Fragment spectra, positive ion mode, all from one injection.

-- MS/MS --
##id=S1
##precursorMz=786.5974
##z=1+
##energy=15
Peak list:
86.0962	19 "C5H12N+"
125.0007	7 "C2H6O4P+"
184.0735	100 "C5H15NO4P+"
185.0774	9
195.0938	12
605.3317	4
738.8136	4
773.5491	4
786.5945	29 "precursor"
Result: Level 3: PC 36:2 | C44H84NO8P | [M+H]+. Only the total of carbons and double bonds is known. Observed at 403 s.

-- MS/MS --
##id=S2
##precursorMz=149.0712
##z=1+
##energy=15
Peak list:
77.0395	16 "C6H5+"
94.0643	12 "C6H8N+"
105.0440	9 "C6H5N2+"
106.0519	45 "C6H6N2+•"
108.0440	10 "C6H6NO+"
121.0781	75
134.0481	88 "C7H6N2O+•"
135.0502	23
147.0560	19
149.0714	100 "precursor"
Result: Likely formula C8H8N2O ([M+H]+, ion C8H9N2O+). Estimated probability 0.97. Observed at 210 s.
Structure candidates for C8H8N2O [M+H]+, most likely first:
  5-methyl-1,3-dihydrobenzimidazol-2-one, Cc1ccc2[nH]c(=O)[nH]c2c1, p=50%
  4-methyl-1,3-dihydrobenzimidazol-2-one, Cc1cccc2[nH]c(=O)[nH]c12, p=9%
  not listed, p=41%

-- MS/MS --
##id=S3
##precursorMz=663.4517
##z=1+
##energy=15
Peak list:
439.2024	32 "C26H32O4P+"
495.2644	46 "C30H40O4P+"
496.2679	17
551.3260	100 "C34H48O4P+"
552.3296	30
553.3397	9
607.3870	38
607.3975	15
608.3883	22
663.4518	74 "precursor"
Result: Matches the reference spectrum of Tris(2,4-di-tert-butylphenyl)phosphate. Formula C42H63O4P, ion [M+H]+, structure CC(C)(C)c1ccc(OP(=O)(Oc2ccc(C(C)(C)C)cc2C(C)(C)C)Oc2ccc(C(C)(C)C)cc2C(C)(C)C)c(C(C)(C)C)c1. Isomers are not excluded. (Organic phosphoric acids and derivatives). Observed at 756 s.

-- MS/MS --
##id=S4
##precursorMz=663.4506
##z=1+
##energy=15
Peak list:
327.0777	24 "C18H16O4P+"
383.1398	32 "C22H24O4P+"
439.2019	53 "C26H32O4P+"
495.2641	100 "C30H40O4P+"
496.2672	31
551.3260	50 "C34H48O4P+"
552.3284	20
607.3878	42 "C38H56O4P+"
608.3913	18
663.4507	28 "precursor"
Result: Level 2: Tris(2,4-di-tert-butylphenyl)phosphate | C42H63O4P | [M+H]+ | CC(C)(C)c1ccc(OP(=O)(Oc2ccc(C(C)(C)C)cc2C(C)(C)C)Oc2ccc(C(C)(C)C)cc2C(C)(C)C)c(C(C)(C)C)c1. Observed at 721 s.

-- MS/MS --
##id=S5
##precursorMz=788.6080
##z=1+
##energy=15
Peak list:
86.0968	8 "C5H12N+"
125.0003	9 "C2H6O4P+"
184.0733	100 "C5H15NO4P+"
185.0768	10
788.6074	15
Result: [M+H]+ of PC 36:1, C44H86NO8P. Estimated probability 0.96. Observed at 546 s.

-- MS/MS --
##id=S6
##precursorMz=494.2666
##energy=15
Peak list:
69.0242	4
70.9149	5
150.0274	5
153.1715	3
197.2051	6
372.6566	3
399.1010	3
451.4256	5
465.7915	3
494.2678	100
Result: Unknown. Observed at 370 s.

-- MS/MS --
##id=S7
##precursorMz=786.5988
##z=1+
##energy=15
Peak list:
86.0972	13 "C5H12N+"
125.0012	9
184.0735	100 "C5H15NO4P+"
185.0769	8
786.5969	26 "precursor"
Result: Lipid: PC 36:2 (C44H84NO8P, [M+H]+). Only the total of carbons and double bonds is known. Observed at 481 s.

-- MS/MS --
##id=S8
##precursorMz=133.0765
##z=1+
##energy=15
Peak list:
77.0400	2
79.0542	7 "C6H7+"
91.0423	4 "C6H5N+•"
106.0646	3 "C7H8N+"
117.0449	3 "C7H5N2+"
118.0524	25 "C7H6N2+•"
119.0575	2
127.0571	1
131.0612	11
133.0763	100 "precursor"
Result: Likely formula C8H8N2 ([M+H]+, ion C8H9N2+). Estimated probability 0.98. Observed at 127 s.
Structure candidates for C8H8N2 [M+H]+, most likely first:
  5-Methylbenzimidazole, Cc1ccc2nc[nH]c2c1, p=41%
  4-methyl-1H-benzimidazole, Cc1cccc2[nH]cnc12, p=8%
  not listed, p=51%

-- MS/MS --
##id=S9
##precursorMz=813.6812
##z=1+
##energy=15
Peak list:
86.0969	7 "C5H12N+"
125.0001	5 "C2H6O4P+"
184.0734	100 "C5H15NO4P+"
185.0765	6
813.6813	20 "precursor"
Result: [M+H]+ of SM 42:2;O2, C47H93N2O6P. Estimated probability 0.99. Observed at 807 s.

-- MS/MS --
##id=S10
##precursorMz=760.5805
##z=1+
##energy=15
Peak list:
86.0970	12 "C5H12N+"
125.0014	4
184.0737	100 "C5H15NO4P+"
185.0787	3
286.7151	4
760.5797	22 "precursor"
Result: Fragments are those of a phosphatidylcholine. Mass fits PC 34:1, C42H82NO8P, as [M+H]+. Observed at 400 s.

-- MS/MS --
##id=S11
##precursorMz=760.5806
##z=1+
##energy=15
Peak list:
86.0969	9 "C5H12N+"
124.9995	9 "C2H6O4P+"
184.0737	100 "C5H15NO4P+"
185.0765	8
285.7463	4
760.5824	30 "precursor"
Result: Level 3: PC 34:1 | C42H82NO8P | [M+H]+. Observed at 458 s.

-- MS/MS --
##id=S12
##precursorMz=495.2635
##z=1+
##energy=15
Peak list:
215.0262	3
251.0463	7 "C12H12O4P+"
327.0777	100 "C18H16O4P+"
328.0820	18
383.1396	44 "C22H24O4P+"
384.1430	11
439.2019	46 "C26H32O4P+"
440.2062	15
441.2094	4
495.2646	46 "precursor"
Result: Composition C30H40O4P+; not identified further. Class: Organic phosphoric acids and derivatives. Estimated probability 1.00. Observed at 717 s.

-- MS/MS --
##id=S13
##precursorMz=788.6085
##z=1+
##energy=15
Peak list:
86.0968	10 "C5H12N+"
125.0001	7 "C2H6O4P+"
184.0735	100 "C5H15NO4P+"
185.0764	11
788.6073	17
Result: [M+H]+ of PC 36:1, C44H86NO8P. Estimated probability 0.96. Observed at 567 s.

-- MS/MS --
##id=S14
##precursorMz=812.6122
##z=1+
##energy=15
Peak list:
86.0971	9 "C5H12N+"
125.0004	7 "C2H6O4P+"
184.0736	100 "C5H15NO4P+"
185.0775	6
309.2806	7 "C20H37O2+"
812.6110	21 "precursor"
Result: [M+H]+ of PC 38:3, C46H86NO8P. Estimated probability 0.95. Observed at 601 s.

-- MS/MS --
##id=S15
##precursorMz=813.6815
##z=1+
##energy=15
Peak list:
86.0970	9 "C5H12N+"
125.0003	5 "C2H6O4P+"
184.0734	100 "C5H15NO4P+"
185.0769	6
813.6820	11 "precursor"
Result: Lipid: SM 42:2;O2 (C47H93N2O6P, [M+H]+). Only the total of carbons and double bonds is known. Observed at 576 s.

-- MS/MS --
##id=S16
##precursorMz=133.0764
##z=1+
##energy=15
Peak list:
77.0406	2
79.0548	4 "C6H7+"
80.0499	1
90.0343	1 "C6H4N+"
91.0428	2
106.0661	11 "C7H8N+"
118.0525	24 "C7H6N2+•"
119.0573	1
131.0601	12
133.0764	100 "precursor"
Result: Likely formula C8H8N2 ([M+H]+, ion C8H9N2+). Estimated probability 0.99. Observed at 55 s.
Structure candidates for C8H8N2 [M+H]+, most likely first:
  5-Methylbenzimidazole, Cc1ccc2nc[nH]c2c1, p=62%
  4-methyl-1H-benzimidazole, Cc1cccc2[nH]cnc12, p=8%
  not listed, p=30%

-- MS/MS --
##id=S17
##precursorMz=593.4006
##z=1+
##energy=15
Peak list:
281.1760	1 "C16H25O4+"
313.2359	1
335.2230	1 "C20H31O4+"
369.1504	1 "C16H26NaO8+"
481.2749	7 "C24H42NaO8+"
482.2805	2
593.4004	100 "precursor"
Result: Likely formula C32H58O8 ([M+Na]+, ion C32H58NaO8+). Class: Fatty Acyls. Estimated probability 0.97. Observed at 654 s.

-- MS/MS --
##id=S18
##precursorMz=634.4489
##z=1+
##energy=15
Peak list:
89.0596	33 "C4H9O2+"
121.0652	22 "C8H9O+"
133.0865	26 "C6H13O3+"
247.2050	60 "C17H27O+"
248.2096	16
291.2314	61 "C19H31O2+"
292.2350	13
617.4227	86 "C33H61O10+"
618.4255	35
634.4495	100 "precursor"
Result: Composition C33H64NO10+; not identified further. Class: Phenol ethers. Estimated probability 1.00. Observed at 558 s.

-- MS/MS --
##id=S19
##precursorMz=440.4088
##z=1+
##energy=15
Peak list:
102.0915	5 "C5H12NO+"
123.1192	4
283.2635	84 "C18H35O2+"
284.2658	16
300.2883	9 "C18H38NO2+"
340.3209	100 "C21H42NO2+"
341.3248	31
342.3273	4
440.4087	91 "precursor"
Result: Likely formula C27H53NO3 ([M+H]+, ion C27H54NO3+). Class: Fatty Acyls. Estimated probability 0.97. Observed at 510 s.
Structure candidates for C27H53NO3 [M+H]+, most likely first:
  CCCCCCCCCCCCCCCC(=O)OCCN1C(C)(C)CC(O)CC1(C)C (in silico), p=21%
  not listed, p=79%

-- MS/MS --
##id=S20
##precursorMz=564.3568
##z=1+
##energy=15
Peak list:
87.0447	16 "C4H7O2+"
89.0597	56 "C4H9O2+"
117.0930	11
121.8968	11
131.0725	13
133.0858	78 "C6H13O3+"
177.1120	64 "C8H17O4+"
547.3294	100 "C24H51O13+"
548.3316	32
564.3566	50 "precursor"
Result: dodecaethylene glycol, OCCOCCOCCOCCOCCOCCOCCOCCOCCOCCOCCOCCO or a close isomer (C24H50O13, [M+NH4]+). Class: Organooxygen compounds. Estimated probability 0.91. Observed at 176 s.
Structure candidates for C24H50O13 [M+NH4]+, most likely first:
  dodecaethylene glycol, OCCOCCOCCOCCOCCOCCOCCOCCOCCOCCOCCOCCO, p=46%
  not listed, p=54%

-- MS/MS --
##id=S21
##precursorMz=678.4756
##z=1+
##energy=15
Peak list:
89.0601	21 "C4H9O2+"
121.0644	16 "C8H9O+"
133.0861	13 "C6H13O3+"
147.0811	12 "C10H11O+"
247.2056	45 "C17H27O+"
248.2095	10
291.2318	38 "C19H31O2+"
661.4489	59 "C35H65O11+"
662.4511	25
678.4758	100 "precursor"
Result: Composition C35H68NO11+; not identified further. Estimated probability 0.99. Observed at 557 s.

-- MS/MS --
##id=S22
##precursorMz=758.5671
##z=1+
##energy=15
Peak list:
86.0966	8 "C5H12N+"
124.9992	5 "C2H6O4P+"
166.0648	3
184.0737	100 "C5H15NO4P+"
185.0783	6
391.2054	4
758.5674	20 "precursor"
Result: C42H80NO8P, seen as [M+H]+: PC 34:2. Compound class: phosphatidylcholine. Observed at 638 s.

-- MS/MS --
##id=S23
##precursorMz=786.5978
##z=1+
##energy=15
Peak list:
86.0969	9 "C5H12N+"
125.0001	5 "C2H6O4P+"
184.0736	100 "C5H15NO4P+"
185.0770	5
786.5966	27 "precursor"
Result: Composition C44H85NO8P+; not identified further. Class: Glycerophospholipids. Estimated probability 1.00. Observed at 574 s.

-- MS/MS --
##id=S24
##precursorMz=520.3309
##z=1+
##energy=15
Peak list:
89.0600	94 "C4H9O2+"
133.0860	70 "C6H13O3+"
177.1117	54 "C8H17O4+"
184.1382	18
202.1070	25 "C9H16NO4+"
503.2997	69
503.3105	100 "C22H47O12+"
504.3050	19
505.3105	16
520.3376	16 "precursor"
Result: Composition C22H50NO12+; not identified further. Estimated probability 0.97. Observed at 164 s.

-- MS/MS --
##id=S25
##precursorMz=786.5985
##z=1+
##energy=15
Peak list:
86.0967	7 "C5H12N+"
125.0010	8 "C2H6O4P+"
184.0734	100 "C5H15NO4P+"
185.0778	4
786.6005	17 "precursor"
Result: Composition C44H85NO8P+; not identified further. Class: Glycerophospholipids. Estimated probability 1.00. Observed at 643 s.

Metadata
Mass spectrometer: Waters SYNAPT G2-S
